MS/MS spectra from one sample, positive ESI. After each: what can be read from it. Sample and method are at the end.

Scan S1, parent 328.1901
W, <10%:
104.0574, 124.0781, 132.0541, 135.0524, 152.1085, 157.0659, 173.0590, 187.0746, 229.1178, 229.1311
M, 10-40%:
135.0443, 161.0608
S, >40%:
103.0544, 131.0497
Ion formula C20H26NO3+; adduct and structure open. Likely class: Benzodioxoles. Eluted at 9.8 min.
Assigned peaks: 161.0608 C10H9O2+; 152.1085 C9H14NO+; 135.0443 C8H7O2+; 131.0497 C9H7O+; 103.0544 C8H7+

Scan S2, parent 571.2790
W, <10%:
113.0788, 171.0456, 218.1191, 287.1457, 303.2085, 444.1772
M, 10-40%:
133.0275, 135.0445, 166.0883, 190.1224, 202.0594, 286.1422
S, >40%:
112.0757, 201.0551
Ion formula C34H39N2O6+; adduct and structure open. Likely class: Benzodioxoles. Eluted at 9.8 min.
Candidates for C17H19NO3 [2M+H]+, with the chance of each: Piperine, O=C(C=CC=Cc1ccc2c(c1)OCO2)N1CCCCC1, p=30%; O=C(C=CC=Cc1ccc2c(c1)COO2)N1CCCCC1, p=5%; O=C(C=CC=Cc1cccc2c1OCO2)N1CCCCC1, p=4%; not listed, p=61%
Assigned peaks: 303.2085 C18H27N2O2+; 218.1191 C13H16NO2+; 201.0551 C12H9O3+; 190.1224 C12H16NO+; 171.0456 C11H7O2+; 166.0883 C9H12NO2+; 135.0445 C8H7O2+; 112.0757 C6H10NO+

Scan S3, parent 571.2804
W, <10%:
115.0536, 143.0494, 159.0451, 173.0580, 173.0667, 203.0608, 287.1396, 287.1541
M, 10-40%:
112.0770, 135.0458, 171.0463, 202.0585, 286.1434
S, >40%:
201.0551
Ion formula C34H39N2O6+; adduct and structure open. Likely class: Benzodioxoles. Eluted at 9.9 min.
Candidates for C17H19NO3 [2M+H]+, with the chance of each: Piperine, O=C(C=CC=Cc1ccc2c(c1)OCO2)N1CCCCC1, p=30%; not listed, p=70%
Assigned peaks: 201.0551 C12H9O3+; 171.0463 C11H7O2+; 143.0494 C10H7O+; 135.0458 C8H7O2+; 115.0536 C9H7+; 112.0770 C6H10NO+

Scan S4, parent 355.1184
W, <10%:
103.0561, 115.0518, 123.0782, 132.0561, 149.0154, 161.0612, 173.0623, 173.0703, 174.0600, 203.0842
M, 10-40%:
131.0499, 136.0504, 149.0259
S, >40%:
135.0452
No confident match or formula. Eluted at 9.0 min.

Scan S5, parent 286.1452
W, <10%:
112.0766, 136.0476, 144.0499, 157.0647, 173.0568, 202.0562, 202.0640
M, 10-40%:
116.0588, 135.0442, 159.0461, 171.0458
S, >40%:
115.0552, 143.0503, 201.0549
Level 3: C17H19NO3 | [M+H]+ | Piperine or isomer | C1CCCCN1C(=O)C=CC=Cc1ccc2c(c1)OCO2. Class: Alkaloids and derivatives. Eluted at 9.2 min.
Assigned peaks: 201.0549 C12H9O3+ (C5H11N lost); 171.0458 C11H7O2+; 159.0461 C10H7O2+; 143.0503 C10H7O+; 135.0442 C8H7O2+; 115.0552 C9H7+; 112.0766 C6H10NO+

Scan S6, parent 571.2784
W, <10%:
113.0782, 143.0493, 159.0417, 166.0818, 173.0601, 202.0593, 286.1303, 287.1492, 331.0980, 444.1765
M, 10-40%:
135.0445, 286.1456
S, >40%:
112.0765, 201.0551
Ion formula C34H39N2O6+; adduct and structure open. Likely class: Benzodioxoles. Eluted at 9.8 min.
Candidates for C17H19NO3 [2M+H]+, with the chance of each: Piperine, O=C(C=CC=Cc1ccc2c(c1)OCO2)N1CCCCC1, p=30%; O=C(C=CC=Cc1ccc2c(c1)COO2)N1CCCCC1, p=5%; O=C(C=CC=Cc1cccc2c1OCO2)N1CCCCC1, p=4%; not listed, p=61%
Assigned peaks: 331.0980 C21H15O4+; 286.1456 C17H20NO3+; 286.1303 C13H20NO6+; 201.0551 C12H9O3+; 173.0601 C11H9O2+; 143.0493 C10H7O+; 135.0445 C8H7O2+; 112.0765 C6H10NO+

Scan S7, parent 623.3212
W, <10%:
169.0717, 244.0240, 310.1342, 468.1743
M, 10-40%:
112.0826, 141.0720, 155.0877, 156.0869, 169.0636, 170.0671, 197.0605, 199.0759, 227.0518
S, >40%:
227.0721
Not annotated. Eluted at 9.4 min.

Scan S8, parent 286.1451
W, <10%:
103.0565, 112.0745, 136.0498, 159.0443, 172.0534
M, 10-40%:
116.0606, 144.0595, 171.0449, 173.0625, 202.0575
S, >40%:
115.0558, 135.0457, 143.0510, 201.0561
Neutral formula C17H19NO3 ([M+H]+); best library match Piperine, SMILES C(=CC=Cc1ccc2c(c1)OCO2)C(=O)N1CCCCC1. Eluted at 9.1 min.
Assigned peaks: 201.0561 C12H9O3+ (*C(=O)C=CC=Cc1ccc2c(c1)OCO2); 171.0449 C11H7O2+; 159.0443 C10H7O2+; 143.0510 C10H7O+; 135.0457 C8H7O2+; 115.0558 C9H7+

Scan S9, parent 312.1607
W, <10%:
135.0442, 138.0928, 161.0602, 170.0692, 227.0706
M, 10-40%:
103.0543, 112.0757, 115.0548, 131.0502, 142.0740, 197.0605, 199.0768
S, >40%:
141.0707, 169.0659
Ion formula C19H22NO3+; adduct and structure open. Likely class: Benzodioxoles. Eluted at 9.4 min.
Assigned peaks: 227.0706 C14H11O3+ (C5H11N lost); 199.0768 C13H11O2+; 197.0605 C13H9O2+; 169.0659 C12H9O+; 161.0602 C10H9O2+; 141.0707 C11H9+; 138.0928 C8H12NO+; 131.0502 C9H7O+; 115.0548 C9H7+; 112.0757 C6H10NO+; 103.0543 C8H7+

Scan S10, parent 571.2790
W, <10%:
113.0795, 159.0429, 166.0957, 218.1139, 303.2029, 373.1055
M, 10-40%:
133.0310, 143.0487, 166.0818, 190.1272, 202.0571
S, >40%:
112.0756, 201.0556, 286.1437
Ion formula C34H39N2O6+; adduct and structure open. Likely class: Benzodioxoles. Eluted at 9.8 min.
Candidates for C17H19NO3 [2M+H]+, with the chance of each: Piperine, O=C(C=CC=Cc1ccc2c(c1)OCO2)N1CCCCC1, p=30%; O=C(C=CC=Cc1ccc2c(c1)COO2)N1CCCCC1, p=5%; O=C(C=CC=Cc1cccc2c1OCO2)N1CCCCC1, p=4%; not listed, p=61%
Assigned peaks: 286.1437 C17H20NO3+; 201.0556 C12H9O3+; 143.0487 C10H7O+; 112.0756 C6H10NO+

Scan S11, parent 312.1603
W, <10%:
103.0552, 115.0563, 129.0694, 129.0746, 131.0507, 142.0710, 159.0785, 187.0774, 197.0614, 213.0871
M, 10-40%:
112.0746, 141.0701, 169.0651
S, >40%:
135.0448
Ion formula C19H22NO3+; adduct and structure open. Likely class: Benzodioxoles. Eluted at 9.8 min.
Assigned peaks: 187.0774 C12H11O2+; 169.0651 C12H9O+; 141.0701 C11H9+; 135.0448 C8H7O2+; 131.0507 C9H7O+; 115.0563 C9H7+; 103.0552 C8H7+

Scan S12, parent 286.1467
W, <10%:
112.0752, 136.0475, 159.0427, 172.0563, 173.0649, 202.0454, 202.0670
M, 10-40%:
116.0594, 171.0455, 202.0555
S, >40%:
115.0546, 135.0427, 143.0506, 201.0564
Ion formula C17H20NO3+; adduct and structure open. Eluted at 9.1 min.
Assigned peaks: 202.0670 C15H8N+ (C2H12O3 lost); 201.0564 C12H9O3+ (C5H11N lost); 171.0455 C11H7O2+; 143.0506 C10H7O+; 115.0546 C9H7+

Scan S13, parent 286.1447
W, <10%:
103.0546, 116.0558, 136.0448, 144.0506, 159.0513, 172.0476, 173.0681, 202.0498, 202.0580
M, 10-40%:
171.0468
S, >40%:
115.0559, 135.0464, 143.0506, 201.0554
Tentative: Piperine (C17H19NO3, [M+H]+), O=C(C=CC=Cc1ccc2c(c1)OCO2)N1CCCCC1, or a close isomer. Eluted at 9.1 min.
Assigned peaks: 201.0554 C12H9O3+ (C5H11N lost); 143.0506 C10H7O+; 135.0464 C8H7O2+; 115.0559 C9H7+; 103.0546 C8H7+

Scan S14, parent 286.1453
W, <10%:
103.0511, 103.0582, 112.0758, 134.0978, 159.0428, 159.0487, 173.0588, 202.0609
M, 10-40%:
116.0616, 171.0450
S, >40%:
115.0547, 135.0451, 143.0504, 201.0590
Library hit: Piperine; C17H19NO3; [M+H]+; O=C(C=CC=Cc1ccc2c(c1)OCO2)N1CCCCC1. (Alkaloids and derivatives). Eluted at 9.1 min.
Assigned peaks: 171.0450 C11H7O2+; 143.0504 C10H7O+; 135.0451 C8H7O2+; 115.0547 C9H7+; 112.0758 C6H10NO+ (*C(=O)N1CCCCC1)

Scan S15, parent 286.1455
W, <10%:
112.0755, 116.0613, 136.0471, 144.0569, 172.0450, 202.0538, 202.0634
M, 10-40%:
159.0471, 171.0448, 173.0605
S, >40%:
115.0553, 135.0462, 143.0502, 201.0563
Piperine, C17H19NO3, [M+H]+, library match (level 2). SMILES c1cc(C=CC=CC(=O)N2CCCCC2)cc2c1OCO2. Eluted at 8.9 min.
Assigned peaks: 201.0563 C12H9O3+ (*C(=O)C=CC=Cc1ccc2c(c1)OCO2); 173.0605 C11H9O2+ (*C=CC=Cc1ccc2c(c1)OCO2); 171.0448 C11H7O2+; 143.0502 C10H7O+; 135.0462 C8H7O2+; 115.0553 C9H7+; 112.0755 C6H10NO+ (*C(=O)N1CCCCC1)

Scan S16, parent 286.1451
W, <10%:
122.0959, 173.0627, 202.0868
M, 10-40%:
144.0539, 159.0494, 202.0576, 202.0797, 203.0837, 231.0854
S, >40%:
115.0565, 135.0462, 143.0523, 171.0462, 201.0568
Level 3: C17H19NO3 | [M+H]+ | Piperine or isomer | O=C(C=CC=Cc1ccc2c(c1)OCO2)N1CCCCC1. Eluted at 9.0 min.
Assigned peaks: 201.0568 C12H9O3+ (C5H11N lost); 171.0462 C11H7O2+; 135.0462 C8H7O2+; 115.0565 C9H7+

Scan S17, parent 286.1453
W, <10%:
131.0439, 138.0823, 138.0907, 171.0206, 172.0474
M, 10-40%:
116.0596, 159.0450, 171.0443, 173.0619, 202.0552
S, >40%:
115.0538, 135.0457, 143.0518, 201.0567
Ion formula C17H20NO3+; adduct and structure open. Likely class: Benzodioxoles. Eluted at 9.2 min.
Assigned peaks: 201.0567 C12H9O3+ (C5H11N lost); 173.0619 C11H9O2+; 171.0443 C11H7O2+; 159.0450 C10H7O2+; 135.0457 C8H7O2+; 115.0538 C9H7+

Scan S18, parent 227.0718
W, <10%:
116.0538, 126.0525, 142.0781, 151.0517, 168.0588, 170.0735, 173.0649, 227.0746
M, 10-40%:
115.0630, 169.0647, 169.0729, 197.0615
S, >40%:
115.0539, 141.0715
Ion formula C14H11O3+; adduct and structure open. Eluted at 9.1 min.
Candidates, with the chance of each: O=C1C=CCC(C=Cc2ccc3c(c2)OCO3)O1 as [M+H-H2O]+, p=10%; 3-(1,3-benzodioxol-5-yl)benzaldehyde, O=Cc1cccc(-c2ccc3c(c2)OCO3)c1 as [M+H]+, p=6%; 6-phenyl-1,3-benzodioxole-5-carbaldehyde, O=Cc1cc2c(cc1-c1ccccc1)OCO2 as [M+H]+, p=5%; 4-(1,3-benzodioxol-5-yl)benzaldehyde, O=Cc1ccc(-c2ccc3c(c2)OCO3)cc1 as [M+H]+, p=4%; 7-(1,3-benzodioxol-5-yl)hepta-2,4,6-trienoic acid, O=C(O)C=CC=CC=Cc1ccc2c(c1)OCO2 as [M+H-H2O]+, p=4%; not listed, p=71%
Assigned peaks: 197.0615 C13H9O2+ (CH2O lost); 169.0647 C12H9O+ (C2H2O2 lost); 141.0715 C11H9+ (C3H2O3 lost); 115.0539 C9H7+

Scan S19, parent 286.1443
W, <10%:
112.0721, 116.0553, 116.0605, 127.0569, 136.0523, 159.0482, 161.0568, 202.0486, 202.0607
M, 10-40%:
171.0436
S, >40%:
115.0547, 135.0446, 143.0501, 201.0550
Ion formula C17H20NO3+; adduct and structure open. Likely class: Benzodioxoles. Eluted at 9.2 min.
Assigned peaks: 201.0550 C12H9O3+ (C5H11N lost); 143.0501 C10H7O+; 135.0446 C8H7O2+; 115.0547 C9H7+

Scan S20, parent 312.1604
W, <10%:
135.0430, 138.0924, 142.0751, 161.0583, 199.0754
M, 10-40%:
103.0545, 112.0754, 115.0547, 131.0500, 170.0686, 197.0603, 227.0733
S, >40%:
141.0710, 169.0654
Ion formula C19H22NO3+; adduct and structure open. Likely class: Benzodioxoles. Eluted at 9.4 min.
Assigned peaks: 227.0733 C14H11O3+ (C5H11N lost); 199.0754 C13H11O2+; 197.0603 C13H9O2+; 169.0654 C12H9O+; 141.0710 C11H9+; 138.0924 C8H12NO+; 131.0500 C9H7O+; 115.0547 C9H7+; 112.0754 C6H10NO+; 103.0545 C8H7+

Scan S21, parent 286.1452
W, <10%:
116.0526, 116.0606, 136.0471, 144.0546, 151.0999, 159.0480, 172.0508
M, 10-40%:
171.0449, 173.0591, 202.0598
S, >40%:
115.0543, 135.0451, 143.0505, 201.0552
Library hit: Piperine; C17H19NO3; [M+H]+; O=C(C=CC=Cc1ccc2c(c1)OCO2)N1CCCCC1. Belongs to Alkaloids and derivatives. Eluted at 8.9 min.
Assigned peaks: 201.0552 C12H9O3+ (*C(=O)C=CC=Cc1ccc2c(c1)OCO2); 171.0449 C11H7O2+; 143.0505 C10H7O+; 135.0451 C8H7O2+; 115.0543 C9H7+

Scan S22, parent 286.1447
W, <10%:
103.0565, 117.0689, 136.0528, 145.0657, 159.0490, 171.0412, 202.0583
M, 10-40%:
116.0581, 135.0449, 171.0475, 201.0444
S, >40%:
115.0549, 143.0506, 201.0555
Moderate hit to Piperine, O=C(C=CC=Cc1ccc2c(c1)OCO2)N1CCCCC1; C17H19NO3 as [M+H]+. The formula is firmer than the structure. (Alkaloids and derivatives). Eluted at 9.1 min.
Assigned peaks: 201.0555 C12H9O3+ (C5H11N lost); 143.0506 C10H7O+; 135.0449 C8H7O2+; 115.0549 C9H7+

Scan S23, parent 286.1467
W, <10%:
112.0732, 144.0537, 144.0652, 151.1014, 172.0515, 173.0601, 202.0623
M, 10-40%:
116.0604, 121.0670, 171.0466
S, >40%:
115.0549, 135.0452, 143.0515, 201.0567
Ion formula C17H20NO3+; adduct and structure open. Likely class: Benzodioxoles. Eluted at 9.1 min.
Assigned peaks: 201.0567 C12H9O3+ (C5H11N lost); 173.0601 C11H9O2+; 171.0466 C11H7O2+; 144.0652 C6H10NO3+; 143.0515 C10H7O+; 135.0452 C8H7O2+; 121.0670 C8H9O+; 115.0549 C9H7+

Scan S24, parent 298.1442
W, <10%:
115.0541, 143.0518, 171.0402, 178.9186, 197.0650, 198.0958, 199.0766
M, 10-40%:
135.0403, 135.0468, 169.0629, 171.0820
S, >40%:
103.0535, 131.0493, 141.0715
Ion formula C18H20NO3+; adduct and structure open. Eluted at 8.9 min.
Assigned peaks: 199.0766 C13H11O2+ (C5H9NO lost); 171.0820 C12H11O+; 141.0715 C11H9+; 131.0493 C9H7O+; 115.0541 C9H7+; 103.0535 C8H7+

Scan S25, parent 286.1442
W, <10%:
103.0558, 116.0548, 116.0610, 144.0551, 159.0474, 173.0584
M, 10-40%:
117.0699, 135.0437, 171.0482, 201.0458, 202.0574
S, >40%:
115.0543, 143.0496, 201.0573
Ion formula C17H20NO3+; adduct and structure open. Likely class: Benzodioxoles. Eluted at 9.2 min.
Assigned peaks: 201.0573 C12H9O3+ (C5H11N lost); 143.0496 C10H7O+; 135.0437 C8H7O2+; 117.0699 C9H9+; 115.0543 C9H7+; 103.0558 C8H7+

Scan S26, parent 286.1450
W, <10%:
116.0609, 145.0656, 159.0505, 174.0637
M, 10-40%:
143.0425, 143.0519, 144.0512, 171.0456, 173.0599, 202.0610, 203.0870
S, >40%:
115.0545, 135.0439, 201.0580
Tentative: Piperine (C17H19NO3, [M+H]+), O=C(C=CC=Cc1ccc2c(c1)OCO2)N1CCCCC1, or a close isomer. Belongs to Alkaloids and derivatives. Eluted at 9.0 min.
Assigned peaks: 173.0599 C11H9O2+; 171.0456 C11H7O2+; 135.0439 C8H7O2+; 115.0545 C9H7+

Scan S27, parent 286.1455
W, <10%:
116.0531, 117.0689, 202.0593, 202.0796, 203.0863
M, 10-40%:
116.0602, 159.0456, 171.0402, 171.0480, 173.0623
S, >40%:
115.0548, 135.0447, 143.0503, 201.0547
Formula C17H19NO3, ion [M+H]+. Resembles Piperine (O=C(C=CC=Cc1ccc2c(c1)OCO2)N1CCCCC1) but not peak for peak; possibly an isomer. Compound class: Alkaloids and derivatives. Eluted at 9.0 min.
Assigned peaks: 201.0547 C12H9O3+ (C5H11N lost); 173.0623 C11H9O2+; 159.0456 C10H7O2+; 143.0503 C10H7O+; 135.0447 C8H7O2+; 115.0548 C9H7+

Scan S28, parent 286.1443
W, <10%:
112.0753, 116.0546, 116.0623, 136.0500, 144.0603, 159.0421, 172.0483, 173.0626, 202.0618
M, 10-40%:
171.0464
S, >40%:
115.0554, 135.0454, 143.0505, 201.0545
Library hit: Piperine; C17H19NO3; [M+H]+; O=C(C=CC=Cc1ccc2c(c1)OCO2)N1CCCCC1. Compound class: Alkaloids and derivatives. Eluted at 9.1 min.
Assigned peaks: 201.0545 C12H9O3+ (*C(=O)C=CC=Cc1ccc2c(c1)OCO2); 171.0464 C11H7O2+; 143.0505 C10H7O+; 135.0454 C8H7O2+; 115.0554 C9H7+; 112.0753 C6H10NO+ (*C(=O)N1CCCCC1)

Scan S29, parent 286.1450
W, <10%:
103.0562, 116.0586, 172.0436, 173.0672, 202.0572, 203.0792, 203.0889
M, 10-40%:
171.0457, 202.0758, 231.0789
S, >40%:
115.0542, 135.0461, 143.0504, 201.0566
[M+H]+ of C17H19NO3. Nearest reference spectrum Piperine, O=C(C=CC=Cc1ccc2c(c1)OCO2)N1CCCCC1; the fit is partial, so an isomer is as likely. (Alkaloids and derivatives). Eluted at 9.0 min.
Assigned peaks: 201.0566 C12H9O3+ (C5H11N lost); 171.0457 C11H7O2+; 143.0504 C10H7O+; 135.0461 C8H7O2+; 115.0542 C9H7+; 103.0562 C8H7+

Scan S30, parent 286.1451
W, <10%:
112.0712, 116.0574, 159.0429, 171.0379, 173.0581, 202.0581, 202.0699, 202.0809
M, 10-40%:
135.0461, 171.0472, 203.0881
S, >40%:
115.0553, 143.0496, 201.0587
C17H19NO3, [M+H]+: Piperine or an isomer (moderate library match). O=C(C=CC=Cc1ccc2c(c1)OCO2)N1CCCCC1. Belongs to Alkaloids and derivatives. Eluted at 9.0 min.
Assigned peaks: 143.0496 C10H7O+; 135.0461 C8H7O2+; 115.0553 C9H7+

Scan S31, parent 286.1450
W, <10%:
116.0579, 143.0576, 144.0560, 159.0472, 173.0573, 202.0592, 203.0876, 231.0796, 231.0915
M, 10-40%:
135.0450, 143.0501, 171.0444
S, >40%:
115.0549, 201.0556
Level 2: Piperine | C17H19NO3 | [M+H]+ | C1CCN(C(=O)C=CC=Cc2ccc3c(c2)OCO3)CC1. Eluted at 9.0 min.
Assigned peaks: 201.0556 C12H9O3+ (*C(=O)C=CC=Cc1ccc2c(c1)OCO2); 171.0444 C11H7O2+; 143.0501 C10H7O+; 135.0450 C8H7O2+; 115.0549 C9H7+

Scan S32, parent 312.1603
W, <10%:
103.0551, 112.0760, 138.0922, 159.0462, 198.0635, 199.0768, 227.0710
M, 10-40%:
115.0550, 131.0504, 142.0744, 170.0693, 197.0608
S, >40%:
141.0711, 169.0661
Ion formula C19H22NO3+; adduct and structure open. Likely class: Benzodioxoles. Eluted at 9.5 min.
Assigned peaks: 227.0710 C14H11O3+ (C5H11N lost); 199.0768 C13H11O2+; 197.0608 C13H9O2+; 169.0661 C12H9O+; 141.0711 C11H9+; 131.0504 C9H7O+; 115.0550 C9H7+; 112.0760 C6H10NO+; 103.0551 C8H7+

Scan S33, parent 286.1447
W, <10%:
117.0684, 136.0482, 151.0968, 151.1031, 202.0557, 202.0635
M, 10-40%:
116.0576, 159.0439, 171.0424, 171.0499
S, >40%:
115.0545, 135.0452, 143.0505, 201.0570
[M+H]+ of C17H19NO3. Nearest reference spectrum Piperine, O=C(C=CC=Cc1ccc2c(c1)OCO2)N1CCCCC1; the fit is partial, so an isomer is as likely. Eluted at 8.9 min.
Assigned peaks: 201.0570 C12H9O3+ (C5H11N lost); 159.0439 C10H7O2+; 143.0505 C10H7O+; 135.0452 C8H7O2+; 115.0545 C9H7+

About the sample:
Sample origin: Piper nigrum
MS platform: Xevo G2 Q-Tof
Preparation in this study: Dried plants extracted with methanol by sonication 3 h; 2 mg/mL in MeOH. Acquity UPLC BEH C18, water/MeCN 0.1% formic acid gradient, Xevo G2 Q-TOF, ESI, DDA.
Run details: material: plant fruit; extract: methanol; method: positive ion mode, C18, Xevo G2 Q-TOF
Title: LC-MS/MS data from 337 Medicinal Plants listed in Korean Pharmacopeia
